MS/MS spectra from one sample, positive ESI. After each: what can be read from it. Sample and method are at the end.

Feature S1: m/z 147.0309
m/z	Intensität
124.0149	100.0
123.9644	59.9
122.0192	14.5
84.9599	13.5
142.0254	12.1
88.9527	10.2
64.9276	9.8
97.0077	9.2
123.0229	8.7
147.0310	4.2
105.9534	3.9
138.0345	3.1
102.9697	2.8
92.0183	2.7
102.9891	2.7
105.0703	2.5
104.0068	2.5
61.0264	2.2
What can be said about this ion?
Unknown. Retention time: 4.0 min.

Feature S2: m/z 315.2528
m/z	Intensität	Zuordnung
149.0597	100.0
81.0699	65.4	C6H9+
279.2315	61.9	C18H31O2+
95.0856	59.1	C7H11+
67.0545	41.7	C5H7+
109.1010	35.5	C8H13+
99.0804	14.9	C6H11O+
123.1167	14.3	C9H15+
121.1010	14.0	C9H13+
135.1169	13.2	C10H15+
147.1162	13.0	C11H15+
71.0858	11.9	C5H11+
85.1012	11.9	C6H13+
105.0338	9.7	C7H5O+
149.1327	9.7	C11H17+
79.0543	9.4	C6H7+
83.0856	9.2	C6H11+
268.9122	8.8
97.1012	8.7	C7H13+
69.0701	8.5	C5H9+
93.0700	8.4	C7H9+
107.0852	8.3	C8H11+
250.9377	8.2
161.1325	8.1	C12H17+
159.1171	7.6
298.2137	7.6
113.0959	7.4	C7H13O+
137.1316	7.4	C10H17+
Annotation?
[M+H]+ of C18H34O4. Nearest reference: FA 18:1;O2; the fit is partial. Retention time: 5.4 min.

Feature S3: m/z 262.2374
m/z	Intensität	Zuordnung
262.2375	100.0	precursor
214.2169	43.9	C13H28NO+
90.9768	12.5
74.0607	4.1	C3H8NO+
88.0761	3.7	C4H10NO+
118.0865	3.4	C5H12NO2+
57.0705	3.2	C4H9+
What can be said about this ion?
The ion is C14H32NO3+. Class: Organonitrogen compounds. (p = 0.94). Retention time: 4.3 min.
Candidates for C14H32NO3 [M]+, with the chance of each: CCCCCCCCCC[N+](O)(CCO)CCO (in silico), p=15%; something else, p=85%

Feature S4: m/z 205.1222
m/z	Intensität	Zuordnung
163.0753	100.0	C10H11O2+
159.1169	75.9	C12H15+
107.0492	39.7	C7H7O+
117.0699	21.7	C9H9+
119.0856	13.5	C9H11+
177.0911	11.6	C11H13O2+
205.1225	10.2	precursor
164.0787	5.1
105.0698	4.8	C8H9+
131.0855	4.8	C10H11+
128.9509	4.5
91.0543	4.4	C7H7+
146.9616	4.0
55.0547	3.4
176.9718	2.1
Identity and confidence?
The ion is C13H17O2+. Class: Phenylpropanoic acids. (p = 1.00). Retention time: 3.7 min.

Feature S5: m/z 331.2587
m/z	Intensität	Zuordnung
56.0499	100.0	C3H6N+
331.2589	67.8	precursor
314.2311	25.1
230.2115	18.3	C13H28NO2+
102.0552	14.0	C4H8NO2+
149.0594	8.2	C9H9O2+
268.2267	8.0	C16H30NO2+
74.0603	5.9	C3H8NO+
308.8987	5.2
98.0352	4.5
126.0989	3.7
223.2304	3.5
86.9637	3.0
What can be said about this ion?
C17H35N2O4+; most likely C17H34N2O4 as [M+H]+. No structure assigned. Class: Carboxylic acids and derivatives. (p = 0.93). Retention time: 3.9 min.

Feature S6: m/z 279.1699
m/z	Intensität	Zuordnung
120.0808	100.0	C8H10N+
204.0438	31.7
124.0869	16.8
156.0113	14.7
86.0966	9.2	C5H12N+
108.0443	7.6	C6H6NO+
132.1016	4.2	C6H14NO2+
92.0495	3.9
121.0842	3.9
279.1689	3.8	precursor
233.1652	2.8
149.0233	2.6
What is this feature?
C15H23N2O3+; most likely C15H22N2O3 as [M+H]+. No structure assigned. (p = 0.99). Retention time: 2.4 min.
Candidates for C15H22N2O3 [M+H]+, with the chance of each: H-Phe-Leu-OH, CC(C)CC(NC(=O)C(N)Cc1ccccc1)C(=O)O, p=6%; Phenylalanylisoleucine, CCC(C)C(NC(=O)C(N)Cc1ccccc1)C(=O)O, p=4%; something else, p=90%

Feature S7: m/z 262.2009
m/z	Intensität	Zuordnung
262.2009	100.0	precursor
56.0500	97.5	C3H6N+
102.0550	73.8	C4H8NO2+
74.0603	21.5	C3H8NO+
58.0656	21.4	C3H8N+
216.1958	20.9	C12H26NO2+
69.0700	7.7	C5H9+
120.0653	6.7	C4H10NO3+
74.0238	6.6	C2H4NO2+
141.1269	5.1	C9H17O+
199.1690	4.7	C12H23O2+
84.9598	2.6
83.0856	2.0
Identity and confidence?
C13H28NO4+; most likely C13H27NO4 as [M+H]+. No structure assigned. Class: Carboxylic acids and derivatives. (p = 1.00). Retention time: 3.0 min.
Candidates for C13H27NO4 [M+H]+, with the chance of each: NC(CCOCCCCCCCCCO)C(=O)O (in silico), p=10%; something else, p=90%

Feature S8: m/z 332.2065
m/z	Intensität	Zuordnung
121.0648	100.0	C8H9O+
89.0599	47.9	C4H9O2+
165.0912	41.9	C10H13O2+
133.0860	33.3	C6H13O3+
149.0599	20.4	C9H9O2+
315.1796	18.0	C16H27O6+
93.0698	14.6	C7H9+
209.1170	8.2
209.0986	5.9
263.0349	4.6
249.2936	4.5
177.1114	4.4	C8H17O4+
166.0936	4.0
83.0648	3.8
What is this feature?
The ion is C16H30NO6+. (p = 1.00). Retention time: 3.8 min.

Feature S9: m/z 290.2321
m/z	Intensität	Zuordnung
290.2324	100.0	precursor
56.0500	90.9	C3H6N+
102.0550	86.8	C4H8NO2+
58.0656	35.6	C3H8N+
74.0602	28.4	C3H8NO+
244.2268	21.8	C14H30NO2+
83.0857	4.6	C6H11+
69.0702	4.4	C5H9+
97.1008	3.8	C7H13+
120.0654	3.7	C4H10NO3+
259.9954	3.5
207.7859	3.4
95.0855	3.3
84.0447	3.3
84.9598	3.2
57.0706	2.9
74.0239	2.9
80.0473	2.7
What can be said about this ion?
C15H32NO4+; most likely C15H31NO4 as [M+H]+. No structure assigned. (p = 0.90). Retention time: 3.7 min.

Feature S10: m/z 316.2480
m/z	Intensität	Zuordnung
316.2482	100.0	precursor
56.0500	99.6	C3H6N+
102.0550	55.6	C4H8NO2+
270.2426	35.9
58.0656	25.6
74.0603	19.1	C3H8NO+
120.0655	6.0	C4H10NO3+
226.2175	5.1
109.1012	2.7	C8H13+
57.0339	2.5	C3H5O+
149.0597	2.4
74.0240	2.3
197.1902	2.1	C13H25O+
Which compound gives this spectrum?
Level 3: related to the [M+H]+ ion of a known compound, CCCCCCCCCCCCC(=O)NC(CCCC(=O)O)C(=O)O, with -C2H2O (-42.0106 Da). That gives C17H33NO4 ([M+H]+). Treat the relationship as a lead only. Retention time: 4.3 min.

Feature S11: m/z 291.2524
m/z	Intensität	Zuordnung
85.1013	100.0	C6H13+
71.0858	86.9	C5H11+
89.0598	82.7
57.0704	63.8	C4H9+
151.0966	38.3	C6H15O4+
133.0862	8.9
232.2021	3.9
252.0119	3.9
131.1754	3.7
58.0735	3.6
80.9483	3.6
Best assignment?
The ion is C16H35O4+. Class: Organooxygen compounds. (p = 1.00). Retention time: 5.8 min.

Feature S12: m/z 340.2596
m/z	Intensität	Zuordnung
322.2486	100.0	C18H32N3O2+
340.2597	89.7	precursor
209.1649	59.5	C12H21N2O+
114.0913	30.0	C6H12NO+
96.0807	27.7	C6H10N+
227.1754	24.7	C12H23N2O2+
113.1073	13.0	C6H13N2+
323.2521	11.1
226.1915	7.7	C12H24N3O+
69.0702	5.4	C5H9+
210.1681	3.5
What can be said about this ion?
The ion is C18H34N3O3+. (p = 0.99). Retention time: 2.4 min.

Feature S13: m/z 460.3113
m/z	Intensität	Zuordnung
89.0598	100.0	C4H9O2+
133.0860	60.1	C6H13O3+
70.0655	32.1
102.0912	17.1
177.1122	14.3	C8H17O4+
136.0752	11.0
193.0971	10.3
57.9526	8.1
351.0650	7.9
90.9761	7.5
292.2825	7.4
109.9894	6.9
What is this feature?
The ion is C20H46NO10+. Class: Organooxygen compounds. (p = 0.99). Retention time: 3.1 min.

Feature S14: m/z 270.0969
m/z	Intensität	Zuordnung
234.0764	100.0	C12H12NO4+
216.0661	98.5	C12H10NO3+
198.0546	73.3	C12H8NO2+
247.0483	31.2
162.0547	10.3	C9H8NO2+
144.0446	7.9	C9H6NO+
170.0593	7.6	C11H8NO+
252.0866	6.9	C12H14NO5+
229.0383	5.9
198.8454	5.8
174.0538	5.6
85.0286	5.5	C4H5O2+
69.1019	4.3
Best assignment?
C12H16NO6+; most likely C12H15NO6 as [M+H]+. No structure assigned. (p = 0.99). Retention time: 2.6 min.
Candidates for C12H15NO6 [M+H]+, with the chance of each: 2-(2,3,4,5-tetrahydroxypent-1-enylamino)benzoic acid, O=C(O)c1ccccc1NC=C(O)C(O)C(O)CO, p=48%; 2-[(2,3,4-trihydroxyoxolan-2-yl)methylamino]benzoic acid, O=C(O)c1ccccc1NCC1(O)OCC(O)C1O, p=13%; Nc1c(C(=O)O)cccc1C1OC(CO)C(O)C1O, p=6%; O=C(O)c1ccccc1NC1OC(CO)C(O)C1O, p=4%; 2-[(3,4,5-trihydroxyoxan-2-yl)amino]benzoic acid, O=C(O)c1ccccc1NC1OCC(O)C(O)C1O, p=4%; something else, p=25%

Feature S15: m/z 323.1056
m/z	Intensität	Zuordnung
220.0793	100.0	C12H14NOS+
323.1058	34.0	precursor
266.0838	10.9	C13H16NO3S+
221.0829	9.0
277.0994	4.3
Which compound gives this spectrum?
C15H19N2O4S+; most likely C15H18N2O4S as [M+H]+. No structure assigned. Class: Carboxylic acids and derivatives. (p = 0.76). Retention time: 4.7 min.

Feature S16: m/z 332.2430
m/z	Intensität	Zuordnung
56.0500	100.0	C3H6N+
332.2437	59.7	precursor
102.0549	39.9	C4H8NO2+
314.2323	34.5	C17H32NO4+
74.0603	23.9	C3H8NO+
149.0596	19.1	C9H9O2+
286.2387	17.5	C16H32NO3+
58.0656	17.0	C3H8N+
268.2264	15.9	C16H30NO2+
74.0240	5.7	C2H4NO2+
315.2370	5.5
97.1013	5.2	C7H13+
85.8913	3.6
156.0098	3.6
162.0094	3.4
120.0656	3.2
Which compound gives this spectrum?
C17H34NO5+; most likely C17H33NO5 as [M+H]+. No structure assigned. Class: Carboxylic acids and derivatives. (p = 0.98). Retention time: 4.3 min.

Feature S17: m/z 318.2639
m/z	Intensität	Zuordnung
300.2531	100.0	C17H34NO3+
102.0550	72.3	C4H8NO2+
58.0656	46.9	C3H8N+
254.2476	33.3	C16H32NO+
318.2637	27.1	precursor
74.0605	11.9	C3H8NO+
56.0500	10.8	C3H6N+
301.2533	8.1
306.1604	7.3
154.9004	7.1
109.1347	7.0
89.0596	6.5
Which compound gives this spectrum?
C17H36NO4+; most likely C17H35NO4 as [M+H]+. No structure assigned. (p = 0.95). Retention time: 4.3 min.

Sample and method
Species: Homo sapiens
Instrument: Q Exactive
Preparation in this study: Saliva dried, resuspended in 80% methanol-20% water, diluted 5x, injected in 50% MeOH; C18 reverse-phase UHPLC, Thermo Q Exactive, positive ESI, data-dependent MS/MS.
Sample metadata: extract: 80% methanol; material: saliva; time: 10:00 h
Dataset: SEED - Saliva Dataset
Tags: saliva, human, SEED
